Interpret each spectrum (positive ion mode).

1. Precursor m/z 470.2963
{"peaks": [[99.0442, 100, "C5H7O2+"], [133.0860, 85, "C6H13O3+"], [89.0598, 83, "C4H9O2+"], [99.0805, 32, "C6H11O+"], [303.1814, 31], [81.0701, 25, "C6H9+"], [87.0442, 21, "C4H7O2+"], [143.1068, 20, "C8H15O2+"], [215.1282, 16, "C11H19O4+"], [435.1638, 14]]}
What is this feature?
Ion C21H44NO10+, likely [M+NH4]+ of C21H40O10; structure open. Estimated probability 0.90. Elutes at 6.4 min.

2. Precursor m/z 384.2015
{"peaks": [[349.1659, 100, "C19H25O6+"], [331.1551, 61, "C19H23O5+"], [303.1601, 57, "C18H23O4+"], [367.1769, 56], [117.0911, 48, "C6H13O2+"], [321.1711, 38, "C18H25O5+"], [349.1281, 31], [285.1496, 30, "C18H21O3+"], [289.1445, 28, "C17H21O4+"], [367.1385, 27]]}
Identity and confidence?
Ion C19H30NO7+, likely [M+NH4]+ of C19H26O7; structure open. Estimated probability 0.98. Elutes at 6.5 min.

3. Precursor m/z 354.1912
{"peaks": [[319.1541, 100, "C18H23O5+"], [337.1648, 94, "C18H25O6+"], [101.0598, 58, "C5H9O2+"], [291.1593, 53, "C17H23O4+"], [273.1486, 50, "C17H21O3+"], [291.1229, 47, "C16H19O5+"], [301.1437, 37, "C18H21O4+"], [337.1278, 27], [245.1539, 26, "C16H21O2+"], [319.1906, 20]]}
What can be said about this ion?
Ion C18H28NO6+, likely [M+NH4]+ of C18H24O6; structure open. Estimated probability 0.98. Elutes at 6.5 min.

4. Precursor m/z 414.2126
{"peaks": [[379.1755, 100, "C20H27O7+"], [361.1649, 72, "C20H25O6+"], [333.1698, 62, "C19H25O5+"], [315.1594, 44, "C19H23O4+"], [319.1543, 39, "C18H23O5+"], [397.1867, 38, "C20H29O8+"], [301.1439, 36, "C18H21O4+"], [351.1813, 36, "C19H27O6+"], [351.1437, 34, "C18H23O7+"], [379.1368, 34]]}
What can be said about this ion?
Ion C20H32NO8+, likely [M+NH4]+ of C20H28O8; structure open. Estimated probability 0.96. Elutes at 6.5 min.

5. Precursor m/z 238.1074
{"peaks": [[143.0492, 100, "C10H7O+"], [203.0703, 94, "C12H11O3+"], [161.0598, 13, "C10H9O2+"], [175.1117, 5]]}
What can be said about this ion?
Composition C12H16NO4+; not identified further. Estimated probability 1.00. Elutes at 6.5 min.

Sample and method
Source given for the study: environmental samples
Instrument: Q Exactive
Preparation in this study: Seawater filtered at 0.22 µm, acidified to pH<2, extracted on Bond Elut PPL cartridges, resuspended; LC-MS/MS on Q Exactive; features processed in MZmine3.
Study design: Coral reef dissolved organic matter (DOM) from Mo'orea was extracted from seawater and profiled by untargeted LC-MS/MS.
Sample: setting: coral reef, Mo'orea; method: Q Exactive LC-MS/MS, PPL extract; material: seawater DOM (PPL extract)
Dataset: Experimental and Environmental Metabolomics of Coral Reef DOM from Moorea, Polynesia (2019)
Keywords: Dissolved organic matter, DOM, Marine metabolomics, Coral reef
